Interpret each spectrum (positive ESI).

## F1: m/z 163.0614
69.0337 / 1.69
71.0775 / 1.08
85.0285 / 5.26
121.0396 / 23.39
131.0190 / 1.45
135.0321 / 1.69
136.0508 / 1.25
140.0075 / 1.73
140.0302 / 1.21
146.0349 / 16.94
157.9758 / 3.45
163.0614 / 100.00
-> C7H7N4O+; most likely C7H6N4O as [M+H]+. No structure assigned. Retention time: 0.4 min.
Candidates for C7H6N4O [M+H]+, with the chance of each: 15% 2-amino-4aH-pyrido[2,3-d]pyrimidin-4-one, NC1=NC(=O)C2C=CC=NC2=N1; 8% 2-amino-5-methylpyrrolo[2,3-d]pyrimidin-4-one, CC1=C2C(=O)N=C(N)N=C2N=C1; 6% 2-amino-4aH-pyrido[3,4-d]pyrimidin-4-one, NC1=NC(=O)C2C=CN=CC2=N1; 4% 2-amino-3H-pyrido[4,3-d]pyrimidin-4-one, Nc1nc2ccncc2c(=O)[nH]1; 67% other
Assigned peaks: 69.0337: C4H5O+ loss of C3H2N4; 121.0396: C6H5N2O+ loss of CH2N2; 136.0508: C6H6N3O+ loss of HCN; 146.0349: C7H4N3O+ loss of NH3; 163.0614: precursor

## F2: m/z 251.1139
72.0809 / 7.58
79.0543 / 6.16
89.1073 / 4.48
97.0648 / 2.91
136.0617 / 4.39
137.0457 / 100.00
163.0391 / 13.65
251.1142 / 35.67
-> Tentative composition C11H15N4O3+. Retention time: 0.4 min.
Assigned peaks: 72.0809: C4H10N+; 79.0543: C6H7+; 137.0457: C5H5N4O+; 163.0391: C9H7O3+ loss of C2H8N4; 251.1142: precursor

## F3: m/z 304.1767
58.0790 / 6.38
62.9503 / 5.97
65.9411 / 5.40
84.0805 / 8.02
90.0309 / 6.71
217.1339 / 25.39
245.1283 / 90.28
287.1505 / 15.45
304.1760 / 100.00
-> C15H22N5O2+; most likely C15H21N5O2 as [M+H]+. No structure assigned. Retention time: 0.7 min.
Candidates for C15H21N5O2 [M+H]+, with the chance of each: 35% N=C(N)NCCCC1NC(=O)C(Cc2ccccc2)NC1=O; 65% other
Assigned peaks: 84.0805: C5H10N+; 217.1339: C13H17N2O+ loss of C2H5N3O; 245.1283: C14H17N2O2+ loss of CH5N3; 287.1505: C15H19N4O2+ loss of NH3; 304.1760: precursor

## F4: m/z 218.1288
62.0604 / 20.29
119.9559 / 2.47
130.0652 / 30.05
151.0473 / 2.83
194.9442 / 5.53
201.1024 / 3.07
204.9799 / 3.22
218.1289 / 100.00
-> Ion C12H16N3O+; neutral C12H15N3O, RDBE 7; structure open. Retention time: 0.9 min.
Assigned peaks: 62.0604: C2H8NO+; 130.0652: C9H8N+ loss of C3H8N2O; 201.1024: C12H13N2O+ loss of NH3; 218.1289: precursor

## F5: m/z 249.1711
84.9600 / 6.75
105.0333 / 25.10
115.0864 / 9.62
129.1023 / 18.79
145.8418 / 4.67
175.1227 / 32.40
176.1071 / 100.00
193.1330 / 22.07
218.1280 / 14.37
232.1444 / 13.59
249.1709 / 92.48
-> C13H21N4O+; most likely C13H20N4O as [M+H]+. No structure assigned. Likely class: Benzene and substituted derivatives. Retention time: 2.2 min.
Assigned peaks: 105.0333: C7H5O+; 115.0864: C5H11N2O+; 129.1023: C6H13N2O+; 175.1227: C11H15N2+ loss of C2H6N2O; 176.1071: C11H14NO+ loss of C2H7N3; 193.1330: C11H17N2O+ loss of C2H4N2; 218.1280: C12H16N3O+ loss of CH5N; 232.1444: C13H18N3O+ loss of NH3; 249.1709: precursor

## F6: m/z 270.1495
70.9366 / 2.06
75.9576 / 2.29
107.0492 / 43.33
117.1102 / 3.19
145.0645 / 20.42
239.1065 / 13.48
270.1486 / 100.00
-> The ion is C17H20NO2+. Retention time: 2.3 min.
Assigned peaks: 107.0492: C7H7O+; 145.0645: C10H9O+; 239.1065: C16H15O2+ loss of CH5N; 270.1486: precursor

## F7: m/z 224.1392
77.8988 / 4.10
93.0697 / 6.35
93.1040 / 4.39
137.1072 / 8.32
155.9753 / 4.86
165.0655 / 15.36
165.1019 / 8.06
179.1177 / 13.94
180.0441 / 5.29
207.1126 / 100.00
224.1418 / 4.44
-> C11H18N3O2+; most likely C11H17N3O2 as [M+H]+. No structure assigned. Retention time: 2.5 min.
Candidates for C11H17N3O2 [M+H]+, with the chance of each: 11% 3-[6-(2-methylpropyl)-2-oxo-1H-pyrazin-3-yl]propanamide, CC(C)Cc1cnc(CCC(N)=O)c(=O)[nH]1; 7% Aspergillusine A, CC(C)Cc1cc(=O)[nH]c(CCC(N)=O)n1; 82% other
Assigned peaks: 93.0697: C7H9+; 137.1072: C8H13N2+ loss of C3H5NO2; 165.0655: C8H9N2O2+ loss of C3H9N; 165.1019: C9H13N2O+ loss of C2H5NO; 179.1177: C10H15N2O+ loss of CH3NO; 207.1126: C11H15N2O2+ loss of NH3; 224.1418: precursor

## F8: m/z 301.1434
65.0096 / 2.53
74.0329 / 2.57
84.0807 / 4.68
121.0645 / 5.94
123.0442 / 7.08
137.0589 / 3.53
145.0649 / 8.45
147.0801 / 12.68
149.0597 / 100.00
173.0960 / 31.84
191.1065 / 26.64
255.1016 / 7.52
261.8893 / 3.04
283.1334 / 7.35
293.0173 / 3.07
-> The ion is C18H21O4+. Retention time: 2.6 min.
Assigned peaks: 121.0645: C8H9O+; 123.0442: C7H7O2+; 145.0649: C10H9O+; 147.0801: C10H11O+; 149.0597: C9H9O2+; 173.0960: C12H13O+; 191.1065: C12H15O2+; 255.1016: C16H15O3+ loss of C2H6O; 283.1334: C18H19O3+ loss of H2O

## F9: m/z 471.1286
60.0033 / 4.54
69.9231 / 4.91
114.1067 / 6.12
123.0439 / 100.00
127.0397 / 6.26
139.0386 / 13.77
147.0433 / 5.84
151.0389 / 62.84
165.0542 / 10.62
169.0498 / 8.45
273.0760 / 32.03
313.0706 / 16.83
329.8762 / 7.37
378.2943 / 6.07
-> Tentative composition C24H23O10+. Retention time: 2.7 min.
Assigned peaks: 123.0439: C7H7O2+; 127.0397: C6H7O3+; 139.0386: C7H7O3+; 147.0433: C9H7O2+; 151.0389: C8H7O3+; 165.0542: C9H9O3+; 169.0498: C8H9O4+; 273.0760: C15H13O5+; 313.0706: C17H13O6+

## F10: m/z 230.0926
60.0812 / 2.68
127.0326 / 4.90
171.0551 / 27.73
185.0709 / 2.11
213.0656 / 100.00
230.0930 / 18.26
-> C12H12N3O2+; most likely C12H11N3O2 as [M+H]+. No structure assigned. Retention time: 2.7 min.
Assigned peaks: 171.0551: C10H7N2O+ loss of C2H5NO; 213.0656: C12H9N2O2+ loss of NH3; 230.0930: precursor

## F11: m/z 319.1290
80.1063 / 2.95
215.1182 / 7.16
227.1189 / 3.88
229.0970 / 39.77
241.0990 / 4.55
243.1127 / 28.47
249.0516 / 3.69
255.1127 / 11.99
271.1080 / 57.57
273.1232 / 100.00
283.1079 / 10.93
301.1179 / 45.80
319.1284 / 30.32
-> Tentative composition C16H19N2O5+. Retention time: 2.8 min.
Assigned peaks: 215.1182: C13H15N2O+; 229.0970: C13H13N2O2+ loss of C3H6O3; 243.1127: C14H15N2O2+ loss of C2H4O3; 255.1127: C15H15N2O2+ loss of CH2O2 + H2O; 271.1080: C15H15N2O3+ loss of CH4O2; 273.1232: C15H17N2O3+ loss of CH2O2; 283.1079: C16H15N2O3+ loss of 2 H2O; 301.1179: C16H17N2O4+ loss of H2O; 319.1284: precursor

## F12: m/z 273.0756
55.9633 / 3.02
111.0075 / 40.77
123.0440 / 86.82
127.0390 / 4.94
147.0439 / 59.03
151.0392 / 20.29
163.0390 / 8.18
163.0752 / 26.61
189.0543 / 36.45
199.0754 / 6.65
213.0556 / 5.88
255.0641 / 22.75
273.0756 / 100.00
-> The ion is C15H13O5+. Retention time: 2.8 min.
Assigned peaks: 111.0075: C5H3O3+; 123.0440: C7H7O2+; 127.0390: C6H7O3+; 147.0439: C9H7O2+; 151.0392: C8H7O3+; 163.0390: C9H7O3+; 189.0543: C11H9O3+ loss of C4H4O2; 199.0754: C13H11O2+ loss of C2H2O3; 255.0641: C15H11O4+ loss of H2O; 273.0756: precursor

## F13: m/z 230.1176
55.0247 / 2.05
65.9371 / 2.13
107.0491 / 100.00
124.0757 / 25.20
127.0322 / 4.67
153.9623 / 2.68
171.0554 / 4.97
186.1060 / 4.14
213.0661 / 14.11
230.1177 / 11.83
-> The ion is C14H16NO2+. Retention time: 2.9 min.
Assigned peaks: 107.0491: C7H7O+; 124.0757: C7H10NO+; 230.1177: precursor

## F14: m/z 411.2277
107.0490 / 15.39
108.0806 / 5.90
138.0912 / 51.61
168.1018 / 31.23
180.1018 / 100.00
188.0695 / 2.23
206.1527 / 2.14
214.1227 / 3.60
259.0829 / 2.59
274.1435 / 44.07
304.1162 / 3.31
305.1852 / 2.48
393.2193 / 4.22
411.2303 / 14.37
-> C24H31N2O4+; most likely C24H30N2O4 as [M+H]+. No structure assigned. Retention time: 3.1 min.
Assigned peaks: 107.0490: C7H7O+; 108.0806: C7H10N+; 138.0912: C8H12NO+; 168.1018: C9H14NO2+; 180.1018: C10H14NO2+; 274.1435: C16H20NO3+; 411.2303: precursor

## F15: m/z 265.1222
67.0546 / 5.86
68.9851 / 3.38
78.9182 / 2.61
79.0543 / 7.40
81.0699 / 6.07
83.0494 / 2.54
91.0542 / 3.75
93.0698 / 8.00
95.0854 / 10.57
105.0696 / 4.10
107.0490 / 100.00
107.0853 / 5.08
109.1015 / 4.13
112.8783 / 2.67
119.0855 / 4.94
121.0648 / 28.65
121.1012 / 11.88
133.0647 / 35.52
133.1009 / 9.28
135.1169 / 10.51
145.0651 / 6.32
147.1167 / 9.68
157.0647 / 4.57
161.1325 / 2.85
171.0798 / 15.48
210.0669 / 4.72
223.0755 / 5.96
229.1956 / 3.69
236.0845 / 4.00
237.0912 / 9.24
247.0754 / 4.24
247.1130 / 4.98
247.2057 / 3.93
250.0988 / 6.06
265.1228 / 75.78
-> The ion is C18H17O2+. Retention time: 3.2 min.
Assigned peaks: 67.0546: C5H7+; 79.0543: C6H7+; 81.0699: C6H9+; 93.0698: C7H9+; 95.0854: C7H11+; 105.0696: C8H9+; 107.0490: C7H7O+; 107.0853: C8H11+; 119.0855: C9H11+; 121.0648: C8H9O+; 133.0647: C9H9O+; 145.0651: C10H9O+; 157.0647: C11H9O+; 171.0798: C12H11O+ loss of C6H6O; 223.0755: C15H11O2+ loss of C3H6; 237.0912: C16H13O2+ loss of C2H4; 265.1228: precursor

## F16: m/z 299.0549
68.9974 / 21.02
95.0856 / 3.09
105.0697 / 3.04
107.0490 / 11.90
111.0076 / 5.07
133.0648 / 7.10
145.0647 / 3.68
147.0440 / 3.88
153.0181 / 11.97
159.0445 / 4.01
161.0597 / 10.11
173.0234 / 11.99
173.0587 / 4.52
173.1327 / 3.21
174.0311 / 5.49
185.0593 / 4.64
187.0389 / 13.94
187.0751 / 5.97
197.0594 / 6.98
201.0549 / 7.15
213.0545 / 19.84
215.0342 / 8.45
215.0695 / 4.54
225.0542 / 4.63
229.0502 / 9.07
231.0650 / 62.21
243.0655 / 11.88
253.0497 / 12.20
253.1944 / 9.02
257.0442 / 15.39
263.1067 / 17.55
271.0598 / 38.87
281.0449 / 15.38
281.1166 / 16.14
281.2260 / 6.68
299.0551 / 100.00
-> The ion is C16H11O6+. Retention time: 3.3 min.
Assigned peaks: 68.9974: C3HO2+; 111.0076: C5H3O3+; 147.0440: C9H7O2+; 153.0181: C7H5O4+; 159.0445: C10H7O2+; 185.0593: C12H9O2+; 187.0389: C11H7O3+; 197.0594: C13H9O2+; 201.0549: C12H9O3+ loss of C4H2O3; 213.0545: C13H9O3+ loss of C3H2O3; 215.0342: C12H7O4+ loss of C4H4O2; 215.0695: C13H11O3+ loss of C3O3; 225.0542: C14H9O3+ loss of C2H2O3; 229.0502: C13H9O4+ loss of C3H2O2; 243.0655: C14H11O4+ loss of C2O2; 253.0497: C15H9O4+ loss of CH2O2; 257.0442: C14H9O5+ loss of C2H2O; 271.0598: C15H11O5+ loss of CO; 281.0449: C16H9O5+ loss of H2O; 299.0551: precursor

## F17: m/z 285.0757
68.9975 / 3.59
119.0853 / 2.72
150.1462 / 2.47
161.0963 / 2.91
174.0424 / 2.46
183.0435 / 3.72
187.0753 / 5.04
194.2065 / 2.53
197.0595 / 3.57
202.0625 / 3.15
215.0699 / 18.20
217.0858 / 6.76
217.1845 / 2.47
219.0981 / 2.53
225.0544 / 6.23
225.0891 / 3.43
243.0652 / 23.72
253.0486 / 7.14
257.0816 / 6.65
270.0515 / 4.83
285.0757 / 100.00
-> C16H13O5+; most likely C16H12O5 as [M+H]+. No structure assigned. Retention time: 3.3 min.
Assigned peaks: 68.9975: C3HO2+; 183.0435: C12H7O2+; 187.0753: C12H11O2+ loss of C4H2O3; 197.0595: C13H9O2+ loss of C3H4O3; 202.0625: C12H10O3+•; 215.0699: C13H11O3+ loss of C3H2O2; 225.0544: C14H9O3+ loss of C2H4O2; 243.0652: C14H11O4+ loss of C2H2O; 253.0486: C15H9O4+ loss of CH4O; 257.0816: C15H13O4+ loss of CO; 270.0515: C15H10O5+•; 285.0757: precursor

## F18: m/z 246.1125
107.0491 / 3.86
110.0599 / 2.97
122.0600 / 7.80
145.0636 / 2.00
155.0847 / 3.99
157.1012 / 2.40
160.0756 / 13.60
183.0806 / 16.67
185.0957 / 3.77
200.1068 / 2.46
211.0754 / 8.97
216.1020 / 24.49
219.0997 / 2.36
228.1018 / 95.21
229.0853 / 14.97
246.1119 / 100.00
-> The ion is C14H16NO3+. Retention time: 3.5 min.
Assigned peaks: 107.0491: C7H7O+; 122.0600: C7H8NO+; 155.0847: C12H11+ loss of C2H5NO3; 160.0756: C10H10NO+ loss of C4H6O2; 183.0806: C13H11O+ loss of CH5NO2; 211.0754: C14H11O2+ loss of H2O + NH3; 216.1020: C13H14NO2+ loss of CH2O; 228.1018: C14H14NO2+ loss of H2O; 229.0853: C14H13O3+ loss of NH3; 246.1119: precursor

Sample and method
Source given for the study: environmental samples
Acquired on: Q Exactive
Sample: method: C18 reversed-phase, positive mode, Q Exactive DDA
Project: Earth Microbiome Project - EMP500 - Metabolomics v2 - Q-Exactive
